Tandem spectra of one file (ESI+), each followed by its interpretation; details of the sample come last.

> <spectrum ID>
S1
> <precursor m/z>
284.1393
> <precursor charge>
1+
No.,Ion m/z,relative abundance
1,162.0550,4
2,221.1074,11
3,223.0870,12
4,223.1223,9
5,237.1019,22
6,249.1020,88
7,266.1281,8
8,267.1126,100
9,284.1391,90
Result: C16H18N3O2+; most likely C16H17N3O2 as [M+H]+. No structure assigned. (p = 0.94). RT 3.0 min.
Peaks: 221.1074: C15H13N2+ (loss of CH5NO2) | 223.0870: C14H11N2O+ (loss of C2H7NO) | 223.1223: C15H15N2+ (loss of CH3NO2) | 237.1019: C15H13N2O+ (loss of CH5NO) | 249.1020: C16H13N2O+ (loss of H2O + NH3) | 266.1281: C16H16N3O+ (loss of H2O) | 267.1126: C16H15N2O2+ (loss of NH3) | 284.1391: precursor

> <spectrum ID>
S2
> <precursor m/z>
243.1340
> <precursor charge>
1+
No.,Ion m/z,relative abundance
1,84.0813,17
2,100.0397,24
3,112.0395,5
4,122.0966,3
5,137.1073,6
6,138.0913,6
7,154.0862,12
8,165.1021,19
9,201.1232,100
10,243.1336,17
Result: Putatively UNII-73HDP58ZFK (C11H18N2O4, [M+H]+): CC(=O)N(O)CCCCCN1C(=O)CCC1=O Ambiguous: CC(=O)N(O)CCCCCn1c(O)ccc1O fits too. RT 3.1 min.
Peaks: 84.0813: C5H10N+ | 100.0397: C4H6NO2+ | 112.0395: C5H6NO2+ | 122.0966: C8H12N+ | 137.1073: C8H13N2+ | 138.0913: C8H12NO+ | 154.0862: C8H12NO2+ (loss of C3H7NO2) | 165.1021: C9H13N2O+ (loss of C2H6O3) | 201.1232: C9H17N2O3+ (loss of C2H2O) | 243.1336: precursor

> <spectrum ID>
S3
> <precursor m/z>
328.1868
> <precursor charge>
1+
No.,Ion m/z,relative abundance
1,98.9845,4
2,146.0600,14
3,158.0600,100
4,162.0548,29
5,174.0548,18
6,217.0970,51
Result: No confident match or formula. RT 3.3 min.

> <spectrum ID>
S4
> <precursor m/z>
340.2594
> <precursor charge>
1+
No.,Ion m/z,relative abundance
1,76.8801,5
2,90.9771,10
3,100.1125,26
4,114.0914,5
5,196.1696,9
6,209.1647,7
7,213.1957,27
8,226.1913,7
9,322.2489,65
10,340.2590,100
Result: C18H34N3O3+; most likely C18H33N3O3 as [M+H]+. No structure assigned. Class: Lactams. (p = 0.93). RT 3.3 min.
Ranked candidates for C18H33N3O3 [M+H]+: O=C1CCCCCNC(=O)CCCCC(=O)NCCCCCCN1 (in silico), p=18% | O=C1CCCCCNC(=O)CCCCCNC(=O)CCCCCN1, p=16% | none of these, p=66%
Peaks: 100.1125: C6H14N+ | 114.0914: C6H12NO+ | 196.1696: C12H22NO+ | 209.1647: C12H21N2O+ | 213.1957: C12H25N2O+ | 226.1913: C12H24N3O+ | 322.2489: C18H32N3O2+ (loss of H2O) | 340.2590: precursor

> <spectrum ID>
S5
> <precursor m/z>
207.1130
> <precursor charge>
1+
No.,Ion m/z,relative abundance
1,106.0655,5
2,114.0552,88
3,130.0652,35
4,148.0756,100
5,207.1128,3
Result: Ion formula C11H15N2O2+; adduct and structure open. (p = 1.00). RT 3.5 min.
Peaks: 106.0655: C7H8N+ | 114.0552: C5H8NO2+ (loss of C6H7N) | 130.0652: C9H8N+ (loss of C2H7NO2) | 148.0756: C9H10NO+ (loss of C2H5NO) | 207.1128: precursor

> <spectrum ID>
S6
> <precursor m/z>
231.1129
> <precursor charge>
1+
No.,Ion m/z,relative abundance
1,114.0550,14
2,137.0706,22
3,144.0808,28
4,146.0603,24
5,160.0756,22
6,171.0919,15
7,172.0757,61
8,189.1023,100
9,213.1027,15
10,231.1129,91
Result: Ion formula C13H15N2O2+; adduct and structure open. (p = 1.00). RT 3.5 min.
Peaks: 114.0550: C5H8NO2+ | 137.0706: C7H9N2O+ (loss of C6H6O) | 144.0808: C10H10N+ (loss of C3H5NO2) | 146.0603: C9H8NO+ (loss of C4H7NO) | 160.0756: C10H10NO+ (loss of C3H5NO) | 171.0919: C11H11N2+ (loss of C2H4O2) | 172.0757: C11H10NO+ (loss of C2H5NO) | 189.1023: C11H13N2O+ (loss of C2H2O) | 213.1027: C13H13N2O+ (loss of H2O) | 231.1129: precursor

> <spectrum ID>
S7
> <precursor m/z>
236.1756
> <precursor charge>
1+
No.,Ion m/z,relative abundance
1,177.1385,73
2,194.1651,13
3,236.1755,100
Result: Ion formula C13H22N3O+; adduct and structure open. (p = 0.99). RT 3.6 min.
Peaks: 177.1385: C11H17N2+ (loss of C2H5NO) | 194.1651: C11H20N3+ (loss of C2H2O) | 236.1755: precursor

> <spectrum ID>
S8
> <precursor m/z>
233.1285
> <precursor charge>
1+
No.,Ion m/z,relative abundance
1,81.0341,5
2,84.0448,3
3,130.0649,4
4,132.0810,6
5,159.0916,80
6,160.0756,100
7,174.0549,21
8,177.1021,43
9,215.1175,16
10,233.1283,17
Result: C13H17N2O2+; most likely C13H16N2O2 as [M+H]+. No structure assigned. Class: Indoles and derivatives. (p = 0.96). RT 3.7 min.
Ranked candidates for C13H16N2O2 [M+H]+: C3:0 Serotonin, CCC(=O)NCCc1c[nH]c2ccc(O)cc12 (in silico), p=10% | none of these, p=90%
Peaks: 81.0341: C5H5O+ | 132.0810: C9H10N+ | 159.0916: C10H11N2+ (loss of C3H6O2) | 160.0756: C10H10NO+ (loss of C3H7NO) | 174.0549: C10H8NO2+ (loss of C3H9N) | 177.1021: C10H13N2O+ (loss of C3H4O) | 215.1175: C13H15N2O+ (loss of H2O) | 233.1283: precursor

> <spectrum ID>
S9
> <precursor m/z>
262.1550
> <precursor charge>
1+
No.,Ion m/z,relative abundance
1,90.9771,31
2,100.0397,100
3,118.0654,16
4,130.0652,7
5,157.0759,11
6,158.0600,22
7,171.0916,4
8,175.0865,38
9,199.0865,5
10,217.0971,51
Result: Best ion formula, uncertain: C14H20N3O2+. This ion alone may not settle the call. (p = 0.68). RT 3.8 min.
Peaks: 100.0397: C4H6NO2+ | 118.0654: C8H8N+ | 130.0652: C9H8N+ | 157.0759: C10H9N2+ | 158.0600: C10H8NO+ | 171.0916: C11H11N2+ (loss of C3H9NO2) | 175.0865: C10H11N2O+ (loss of C4H9NO) | 199.0865: C12H11N2O+ (loss of C2H9NO) | 217.0971: C12H13N2O2+ (loss of C2H7N)

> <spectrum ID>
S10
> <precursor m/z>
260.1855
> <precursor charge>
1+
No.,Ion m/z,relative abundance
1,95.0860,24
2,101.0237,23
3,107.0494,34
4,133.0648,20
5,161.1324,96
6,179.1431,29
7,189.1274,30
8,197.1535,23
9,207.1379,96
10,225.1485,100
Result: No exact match. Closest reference: FA 13:1;O3 ([M+NH4]+ 278.1962), shifted by -18.0106 (-H2O). 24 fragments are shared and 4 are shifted. Ion formula C13H26NO4+. The scaffold is a hypothesis. RT 3.9 min.
Peaks: 95.0860: C7H11+ | 107.0494: C7H7O+ | 133.0648: C9H9O+ | 161.1324: C12H17+ (loss of CH9NO4) | 179.1431: C12H19O+ (loss of CH7NO3) | 189.1274: C13H17O+ (loss of H9NO3) | 207.1379: C13H19O2+ (loss of 2 H2O + NH3) | 225.1485: C13H21O3+ (loss of H2O + NH3)

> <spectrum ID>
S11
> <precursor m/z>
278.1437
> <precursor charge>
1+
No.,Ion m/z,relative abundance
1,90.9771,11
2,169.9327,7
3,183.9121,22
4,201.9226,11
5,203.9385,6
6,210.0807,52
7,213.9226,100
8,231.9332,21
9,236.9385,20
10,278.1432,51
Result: Unassigned. RT 3.9 min.

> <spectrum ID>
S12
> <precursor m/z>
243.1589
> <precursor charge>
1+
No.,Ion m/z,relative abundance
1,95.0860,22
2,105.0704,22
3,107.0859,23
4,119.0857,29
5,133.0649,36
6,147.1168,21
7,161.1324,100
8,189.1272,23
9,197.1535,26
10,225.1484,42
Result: C13H23O4+; most likely C13H22O4 as [M+H]+. No structure assigned. (p = 0.91). RT 4.0 min.
Peaks: 95.0860: C7H11+ | 105.0704: C8H9+ | 107.0859: C8H11+ | 119.0857: C9H11+ | 133.0649: C9H9O+ | 147.1168: C11H15+ (loss of C2H8O4) | 161.1324: C12H17+ (loss of CH6O4) | 189.1272: C13H17O+ (loss of 3 H2O) | 197.1535: C12H21O2+ (loss of CH2O2) | 225.1484: C13H21O3+ (loss of H2O)

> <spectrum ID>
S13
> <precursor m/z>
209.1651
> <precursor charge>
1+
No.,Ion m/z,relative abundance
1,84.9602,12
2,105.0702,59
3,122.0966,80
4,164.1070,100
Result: Ion formula C12H21N2O+; adduct and structure open. (p = 1.00). RT 4.1 min.
Ranked candidates for C12H17NO [M+NH4]+: C4 0 N-Acyl 2-phenylethylamine, CCCC(=O)NCCc1ccccc1, p=17% | N-Phenethylisobutyramide, CC(C)C(=O)NCCc1ccccc1, p=3% | none of these, p=80%
Peaks: 105.0702: C8H9+ | 122.0966: C8H12N+ (loss of C4H9NO) | 164.1070: C10H14NO+ (loss of C2H7N)

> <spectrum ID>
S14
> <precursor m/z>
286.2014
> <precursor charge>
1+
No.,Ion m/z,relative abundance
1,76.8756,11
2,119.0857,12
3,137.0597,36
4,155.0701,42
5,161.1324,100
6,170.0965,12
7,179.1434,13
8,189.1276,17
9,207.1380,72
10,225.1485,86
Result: Ion formula C15H28NO4+; adduct and structure open. (p = 0.99). RT 4.1 min.
Peaks: 119.0857: C9H11+ | 137.0597: C8H9O2+ | 155.0701: C8H11O3+ | 161.1324: C12H17+ | 170.0965: C12H12N+ | 179.1434: C12H19O+ | 189.1276: C13H17O+ (loss of C2H11NO3) | 207.1380: C13H19O2+ (loss of C2H9NO2) | 225.1485: C13H21O3+ (loss of C2H7NO)

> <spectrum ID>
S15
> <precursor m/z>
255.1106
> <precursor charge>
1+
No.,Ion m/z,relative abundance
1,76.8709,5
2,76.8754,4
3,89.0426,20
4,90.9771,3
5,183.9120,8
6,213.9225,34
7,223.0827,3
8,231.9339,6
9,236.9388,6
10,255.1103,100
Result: No annotation. RT 4.1 min.

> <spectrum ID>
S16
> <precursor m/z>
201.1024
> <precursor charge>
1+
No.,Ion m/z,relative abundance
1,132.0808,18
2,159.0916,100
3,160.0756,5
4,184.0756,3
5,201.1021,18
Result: Ion formula C12H13N2O+; adduct and structure open. (p = 0.99). RT 4.2 min.
Peaks: 132.0808: C9H10N+ (loss of C3H3NO) | 159.0916: C10H11N2+ (loss of C2H2O) | 160.0756: C10H10NO+ (loss of C2H3N) | 201.1021: precursor

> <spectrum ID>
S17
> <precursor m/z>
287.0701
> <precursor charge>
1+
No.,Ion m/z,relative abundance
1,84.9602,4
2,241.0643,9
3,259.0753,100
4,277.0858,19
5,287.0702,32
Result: Ion formula C19H11O3+; adduct and structure open. (p = 0.91). RT 4.3 min.
Peaks: 259.0753: C18H11O2+ (loss of CO) | 287.0702: precursor

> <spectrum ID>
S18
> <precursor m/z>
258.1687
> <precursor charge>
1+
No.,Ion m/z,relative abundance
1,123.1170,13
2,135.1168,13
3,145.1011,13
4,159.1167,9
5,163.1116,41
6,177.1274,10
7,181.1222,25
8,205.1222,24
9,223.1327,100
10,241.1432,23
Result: C13H24NO4+; most likely C13H20O4 as [M+NH4]+. No structure assigned. (p = 0.99). RT 4.3 min.
Peaks: 123.1170: C9H15+ | 135.1168: C10H15+ | 145.1011: C11H13+ | 159.1167: C12H15+ (loss of CH9NO4) | 163.1116: C11H15O+ (loss of C2H9NO3) | 177.1274: C12H17O+ (loss of CH7NO3) | 181.1222: C11H17O2+ (loss of C2H7NO2) | 205.1222: C13H17O2+ (loss of 2 H2O + NH3) | 223.1327: C13H19O3+ (loss of H2O + NH3) | 241.1432: C13H21O4+ (loss of NH3)

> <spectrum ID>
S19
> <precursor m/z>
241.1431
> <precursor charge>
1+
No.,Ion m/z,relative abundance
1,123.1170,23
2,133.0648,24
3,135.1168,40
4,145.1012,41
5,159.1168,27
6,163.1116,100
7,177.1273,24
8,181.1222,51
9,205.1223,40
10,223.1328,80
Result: Ion formula C13H21O4+; adduct and structure open. (p = 1.00). RT 4.3 min.
Peaks: 123.1170: C9H15+ | 135.1168: C10H15+ | 145.1012: C11H13+ (loss of C2H8O4) | 159.1168: C12H15+ (loss of CH6O4) | 163.1116: C11H15O+ (loss of C2H6O3) | 177.1273: C12H17O+ (loss of CH2O2 + H2O) | 181.1222: C11H17O2+ (loss of C2H4O2) | 205.1223: C13H17O2+ (loss of 2 H2O) | 223.1328: C13H19O3+ (loss of H2O)

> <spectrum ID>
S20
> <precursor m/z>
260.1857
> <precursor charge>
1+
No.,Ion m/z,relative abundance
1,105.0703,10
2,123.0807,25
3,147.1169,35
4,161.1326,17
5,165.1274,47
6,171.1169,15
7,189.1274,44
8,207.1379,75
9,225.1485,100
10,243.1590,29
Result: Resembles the [M+NH4]+ spectrum of FA 13:1;O3 (m/z 278.1962); the precursor differs by -H2O. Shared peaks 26, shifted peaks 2. That gives C13H26NO4+. The formula is firmer than the structure. RT 4.5 min.
Peaks: 105.0703: C8H9+ | 123.0807: C8H11O+ | 147.1169: C11H15+ | 161.1326: C12H17+ (loss of CH9NO4) | 165.1274: C11H17O+ (loss of C2H9NO3) | 171.1169: C13H15+ (loss of H11NO4) | 189.1274: C13H17O+ (loss of H9NO3) | 207.1379: C13H19O2+ (loss of 2 H2O + NH3) | 225.1485: C13H21O3+ (loss of H2O + NH3) | 243.1590: C13H23O4+ (loss of NH3)

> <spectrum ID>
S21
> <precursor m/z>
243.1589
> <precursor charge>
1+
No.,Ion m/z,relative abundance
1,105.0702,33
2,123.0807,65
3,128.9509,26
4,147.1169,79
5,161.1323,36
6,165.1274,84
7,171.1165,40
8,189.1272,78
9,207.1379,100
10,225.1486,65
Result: Ion formula C13H23O4+; adduct and structure open. (p = 1.00) May be an in-source fragment of S20. RT 4.5 min.
Peaks: 105.0702: C8H9+ | 123.0807: C8H11O+ | 147.1169: C11H15+ (loss of C2H8O4) | 161.1323: C12H17+ (loss of CH6O4) | 165.1274: C11H17O+ (loss of C2H6O3) | 171.1165: C13H15+ (loss of H8O4) | 189.1272: C13H17O+ (loss of 3 H2O) | 207.1379: C13H19O2+ (loss of 2 H2O) | 225.1486: C13H21O3+ (loss of H2O)

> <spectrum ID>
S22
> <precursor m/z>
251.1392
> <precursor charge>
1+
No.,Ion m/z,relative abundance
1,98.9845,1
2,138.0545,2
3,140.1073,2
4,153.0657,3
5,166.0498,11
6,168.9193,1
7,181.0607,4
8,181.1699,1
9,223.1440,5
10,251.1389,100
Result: Best ion formula, uncertain: C13H19N2O3+. (p = 0.76). RT 4.6 min.
Peaks: 138.0545: C7H8NO2+ | 140.1073: C8H14NO+ | 153.0657: C7H9N2O2+ (loss of C6H10O) | 166.0498: C8H8NO3+ (loss of C5H11N) | 181.0607: C8H9N2O3+ (loss of C5H10) | 223.1440: C12H19N2O2+ (loss of CO) | 251.1389: precursor

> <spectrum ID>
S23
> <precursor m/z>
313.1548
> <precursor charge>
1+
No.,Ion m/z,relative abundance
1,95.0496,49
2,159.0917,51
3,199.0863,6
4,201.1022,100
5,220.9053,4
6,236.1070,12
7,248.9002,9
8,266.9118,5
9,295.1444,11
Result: C18H21N2O3+; most likely C18H20N2O3 as [M+H]+. No structure assigned. (p = 0.91). RT 4.7 min.
Peaks: 95.0496: C6H7O+ | 159.0917: C10H11N2+ | 199.0863: C12H11N2O+ | 201.1022: C12H13N2O+ | 236.1070: C16H14NO+ (loss of C2H7NO2) | 295.1444: C18H19N2O2+ (loss of H2O)

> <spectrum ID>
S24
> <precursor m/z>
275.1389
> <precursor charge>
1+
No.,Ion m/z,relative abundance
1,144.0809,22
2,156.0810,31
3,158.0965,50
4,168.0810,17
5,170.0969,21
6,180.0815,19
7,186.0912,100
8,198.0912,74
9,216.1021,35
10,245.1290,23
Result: C15H19N2O3+; most likely C15H18N2O3 as [M+H]+. No structure assigned. (p = 0.74). RT 4.9 min.
Peaks: 144.0809: C10H10N+ | 156.0810: C11H10N+ | 158.0965: C11H12N+ | 168.0810: C12H10N+ | 170.0969: C12H12N+ | 180.0815: C13H10N+ (loss of C2H9NO3) | 186.0912: C12H12NO+ (loss of C3H7NO2) | 198.0912: C13H12NO+ (loss of C2H7NO2) | 216.1021: C13H14NO2+ (loss of C2H5NO) | 245.1290: C14H17N2O2+ (loss of CH2O)

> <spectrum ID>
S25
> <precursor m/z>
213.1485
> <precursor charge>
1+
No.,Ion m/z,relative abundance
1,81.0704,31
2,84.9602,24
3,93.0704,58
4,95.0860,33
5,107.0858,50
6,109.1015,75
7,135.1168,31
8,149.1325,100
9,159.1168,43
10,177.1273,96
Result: Ion formula C12H21O3+; adduct and structure open. (p = 1.00). RT 5.0 min.
Peaks: 81.0704: C6H9+ | 93.0704: C7H9+ | 95.0860: C7H11+ | 107.0858: C8H11+ | 109.1015: C8H13+ | 135.1168: C10H15+ (loss of C2H6O3) | 149.1325: C11H17+ (loss of CH2O2 + H2O) | 159.1168: C12H15+ (loss of 3 H2O) | 177.1273: C12H17O+ (loss of 2 H2O)

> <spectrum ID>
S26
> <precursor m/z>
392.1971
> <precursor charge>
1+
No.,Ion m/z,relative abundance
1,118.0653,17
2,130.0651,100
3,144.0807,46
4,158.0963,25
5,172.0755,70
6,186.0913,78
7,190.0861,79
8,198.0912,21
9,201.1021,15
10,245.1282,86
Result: C23H26N3O3+; most likely C23H25N3O3 as [M+H]+. No structure assigned. (p = 1.00). RT 5.0 min.
Ranked candidates for C23H25N3O3 [M+H]+: Colletotryptin D, CC(=O)NCCc1c(C(c2c[nH]c3ccccc23)C(O)CO)[nH]c2ccccc12, p=50% | none of these, p=50%
Peaks: 118.0653: C8H8N+ | 130.0651: C9H8N+ | 144.0807: C10H10N+ | 158.0963: C11H12N+ | 172.0755: C11H10NO+ | 186.0913: C12H12NO+ | 190.0861: C11H12NO2+ | 198.0912: C13H12NO+ | 201.1021: C12H13N2O+ | 245.1282: C14H17N2O2+

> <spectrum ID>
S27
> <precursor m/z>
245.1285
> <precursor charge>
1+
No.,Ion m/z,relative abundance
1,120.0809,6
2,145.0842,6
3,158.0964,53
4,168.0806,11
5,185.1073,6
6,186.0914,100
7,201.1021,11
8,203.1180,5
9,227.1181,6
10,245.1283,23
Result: Ion formula C14H17N2O2+; adduct and structure open. (p = 1.00). RT 5.0 min.
Peaks: 120.0809: C8H10N+ | 158.0964: C11H12N+ (loss of C3H5NO2) | 168.0806: C12H10N+ (loss of C2H7NO2) | 185.1073: C12H13N2+ (loss of C2H4O2) | 186.0914: C12H12NO+ (loss of C2H5NO) | 201.1021: C12H13N2O+ (loss of C2H4O) | 203.1180: C12H15N2O+ (loss of C2H2O) | 227.1181: C14H15N2O+ (loss of H2O) | 245.1283: precursor

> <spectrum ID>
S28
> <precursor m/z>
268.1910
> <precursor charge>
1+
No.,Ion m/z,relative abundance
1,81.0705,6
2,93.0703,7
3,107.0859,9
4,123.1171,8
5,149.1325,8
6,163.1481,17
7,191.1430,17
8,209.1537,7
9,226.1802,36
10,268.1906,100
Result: Ion formula C15H26NO3+; adduct and structure open. (p = 0.95). RT 5.2 min.
Peaks: 81.0705: C6H9+ | 93.0703: C7H9+ | 107.0859: C8H11+ | 123.1171: C9H15+ | 149.1325: C11H17+ | 163.1481: C12H19+ | 191.1430: C13H19O+ (loss of C2H7NO2) | 209.1537: C13H21O2+ (loss of C2H5NO) | 226.1802: C13H24NO2+ (loss of C2H2O) | 268.1906: precursor

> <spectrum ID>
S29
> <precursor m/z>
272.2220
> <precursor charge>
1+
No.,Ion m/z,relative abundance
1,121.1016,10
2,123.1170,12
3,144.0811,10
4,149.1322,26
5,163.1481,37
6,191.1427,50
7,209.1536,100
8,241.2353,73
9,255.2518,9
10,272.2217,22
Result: C15H30NO3+; most likely C15H26O3 as [M+NH4]+. No structure assigned. (p = 0.94). RT 5.2 min.
Peaks: 121.1016: C9H13+ | 123.1170: C9H15+ | 149.1322: C11H17+ | 163.1481: C12H19+ | 191.1427: C13H19O+ (loss of C2H11NO2) | 209.1536: C13H21O2+ (loss of C2H9NO) | 272.2217: precursor

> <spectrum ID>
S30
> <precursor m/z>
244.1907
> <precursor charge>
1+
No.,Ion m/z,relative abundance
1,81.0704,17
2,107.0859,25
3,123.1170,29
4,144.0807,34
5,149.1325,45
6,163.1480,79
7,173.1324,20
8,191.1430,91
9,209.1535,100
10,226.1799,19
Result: C13H26NO3+; most likely C13H22O3 as [M+NH4]+. No structure assigned. (p = 0.98). RT 5.3 min.
Peaks: 81.0704: C6H9+ | 107.0859: C8H11+ | 123.1170: C9H15+ | 149.1325: C11H17+ (loss of C2H9NO3) | 163.1480: C12H19+ (loss of CH7NO3) | 173.1324: C13H17+ (loss of H9NO3) | 191.1430: C13H19O+ (loss of 2 H2O + NH3) | 209.1535: C13H21O2+ (loss of H2O + NH3) | 226.1799: C13H24NO2+ (loss of H2O)

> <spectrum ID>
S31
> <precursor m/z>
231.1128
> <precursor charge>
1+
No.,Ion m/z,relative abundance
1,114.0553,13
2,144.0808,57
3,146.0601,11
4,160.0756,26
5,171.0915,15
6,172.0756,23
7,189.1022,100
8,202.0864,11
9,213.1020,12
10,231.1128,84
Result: Ion formula C13H15N2O2+; adduct and structure open. (p = 1.00). RT 5.3 min.
Peaks: 114.0553: C5H8NO2+ | 144.0808: C10H10N+ (loss of C3H5NO2) | 146.0601: C9H8NO+ (loss of C4H7NO) | 160.0756: C10H10NO+ (loss of C3H5NO) | 171.0915: C11H11N2+ (loss of C2H4O2) | 172.0756: C11H10NO+ (loss of C2H5NO) | 189.1022: C11H13N2O+ (loss of C2H2O) | 202.0864: C12H12NO2+ (loss of CH3N) | 213.1020: C13H13N2O+ (loss of H2O) | 231.1128: precursor

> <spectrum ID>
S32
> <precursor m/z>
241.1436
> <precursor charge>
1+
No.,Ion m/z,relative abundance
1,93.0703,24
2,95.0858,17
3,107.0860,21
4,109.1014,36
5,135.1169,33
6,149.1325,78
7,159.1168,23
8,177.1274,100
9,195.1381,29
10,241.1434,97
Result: C13H21O4+; most likely C13H20O4 as [M+H]+. No structure assigned. (p = 0.93). RT 5.3 min.
Peaks: 93.0703: C7H9+ | 95.0858: C7H11+ | 107.0860: C8H11+ | 109.1014: C8H13+ | 135.1169: C10H15+ | 149.1325: C11H17+ (loss of C2H4O4) | 159.1168: C12H15+ (loss of CH6O4) | 177.1274: C12H17O+ (loss of CH2O2 + H2O) | 195.1381: C12H19O2+ (loss of CH2O2) | 241.1434: precursor

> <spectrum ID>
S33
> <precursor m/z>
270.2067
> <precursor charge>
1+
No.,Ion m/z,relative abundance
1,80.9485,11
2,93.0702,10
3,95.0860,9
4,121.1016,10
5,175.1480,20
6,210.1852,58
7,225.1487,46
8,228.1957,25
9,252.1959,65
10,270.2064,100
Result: Ion formula C15H28NO3+; adduct and structure open. (p = 0.99). RT 5.4 min.
Ranked candidates for C15H27NO3 [M+H]+: CC(=O)NCCCCC=CCCCCCCC(=O)O (in silico), p=14% | none of these, p=86%
Peaks: 93.0702: C7H9+ | 95.0860: C7H11+ | 121.1016: C9H13+ | 175.1480: C13H19+ (loss of C2H9NO3) | 210.1852: C13H24NO+ (loss of C2H4O2) | 225.1487: C13H21O3+ (loss of C2H7N) | 228.1957: C13H26NO2+ (loss of C2H2O) | 252.1959: C15H26NO2+ (loss of H2O) | 270.2064: precursor

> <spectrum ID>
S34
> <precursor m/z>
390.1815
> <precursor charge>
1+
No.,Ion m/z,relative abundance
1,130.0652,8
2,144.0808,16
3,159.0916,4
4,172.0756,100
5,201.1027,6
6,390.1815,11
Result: C23H24N3O3+; most likely C23H23N3O3 as [M+H]+. No structure assigned. (p = 0.84). RT 5.5 min.
Peaks: 130.0652: C9H8N+ | 144.0808: C10H10N+ | 172.0756: C11H10NO+ | 201.1027: C12H13N2O+ | 390.1815: precursor

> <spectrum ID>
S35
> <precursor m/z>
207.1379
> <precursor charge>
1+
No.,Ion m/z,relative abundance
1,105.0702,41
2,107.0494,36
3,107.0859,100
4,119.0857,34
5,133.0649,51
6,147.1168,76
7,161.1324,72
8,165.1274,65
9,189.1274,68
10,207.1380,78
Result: Ion formula C13H19O2+; adduct and structure open. (p = 1.00). RT 5.5 min.
Peaks: 105.0702: C8H9+ | 107.0494: C7H7O+ | 107.0859: C8H11+ | 119.0857: C9H11+ (loss of C4H8O2) | 133.0649: C9H9O+ (loss of C4H10O) | 147.1168: C11H15+ (loss of C2H4O2) | 161.1324: C12H17+ (loss of CH2O2) | 165.1274: C11H17O+ (loss of C2H2O) | 189.1274: C13H17O+ (loss of H2O) | 207.1380: precursor

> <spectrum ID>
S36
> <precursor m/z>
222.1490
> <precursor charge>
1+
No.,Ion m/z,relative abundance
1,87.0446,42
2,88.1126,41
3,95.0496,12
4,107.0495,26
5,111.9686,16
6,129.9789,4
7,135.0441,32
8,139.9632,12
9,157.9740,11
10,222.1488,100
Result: Ion formula C13H20NO2+; adduct and structure open. (p = 0.97). RT 5.6 min.
Peaks: 87.0446: C4H7O2+ | 88.1126: C5H14N+ | 95.0496: C6H7O+ | 107.0495: C7H7O+ | 135.0441: C8H7O2+ (loss of C5H13N) | 222.1488: precursor

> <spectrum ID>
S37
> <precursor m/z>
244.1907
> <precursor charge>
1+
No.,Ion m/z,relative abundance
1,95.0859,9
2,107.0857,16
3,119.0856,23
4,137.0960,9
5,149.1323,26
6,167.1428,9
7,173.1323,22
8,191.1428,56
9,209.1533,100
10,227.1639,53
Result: C13H26NO3+; most likely C13H22O3 as [M+NH4]+. No structure assigned. (p = 0.96). RT 5.7 min.
Peaks: 95.0859: C7H11+ | 107.0857: C8H11+ | 119.0856: C9H11+ | 149.1323: C11H17+ (loss of C2H9NO3) | 167.1428: C11H19O+ (loss of C2H7NO2) | 173.1323: C13H17+ (loss of H9NO3) | 191.1428: C13H19O+ (loss of 2 H2O + NH3) | 209.1533: C13H21O2+ (loss of H2O + NH3) | 227.1639: C13H23O3+ (loss of NH3)

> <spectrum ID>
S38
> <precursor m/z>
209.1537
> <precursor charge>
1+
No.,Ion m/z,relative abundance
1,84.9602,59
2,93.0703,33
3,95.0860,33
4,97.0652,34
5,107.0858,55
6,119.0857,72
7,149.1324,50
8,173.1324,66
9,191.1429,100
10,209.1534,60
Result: Ion formula C13H21O2+; adduct and structure open. (p = 1.00) Co-elutes with S37, which gives this ion as a fragment: possibly formed in the source. RT 5.7 min.
Peaks: 93.0703: C7H9+ | 95.0860: C7H11+ | 97.0652: C6H9O+ | 107.0858: C8H11+ | 119.0857: C9H11+ (loss of C4H10O2) | 149.1324: C11H17+ (loss of C2H4O2) | 173.1324: C13H17+ (loss of 2 H2O) | 191.1429: C13H19O+ (loss of H2O) | 209.1534: precursor

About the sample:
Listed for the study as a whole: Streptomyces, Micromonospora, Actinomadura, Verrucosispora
Mass spectrometer: Q Exactive
Preparation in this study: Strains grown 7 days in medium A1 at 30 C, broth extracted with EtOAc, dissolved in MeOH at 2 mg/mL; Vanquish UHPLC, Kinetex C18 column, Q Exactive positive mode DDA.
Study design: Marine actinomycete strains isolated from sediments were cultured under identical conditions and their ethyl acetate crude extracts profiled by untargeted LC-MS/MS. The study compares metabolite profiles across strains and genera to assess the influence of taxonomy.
Extract: ethyl acetate
Strain: PTE-053
Time: 7 days
Material: bacterial culture crude extract
Medium: medium A1
Method: Q Exactive, C18, positive mode
Title: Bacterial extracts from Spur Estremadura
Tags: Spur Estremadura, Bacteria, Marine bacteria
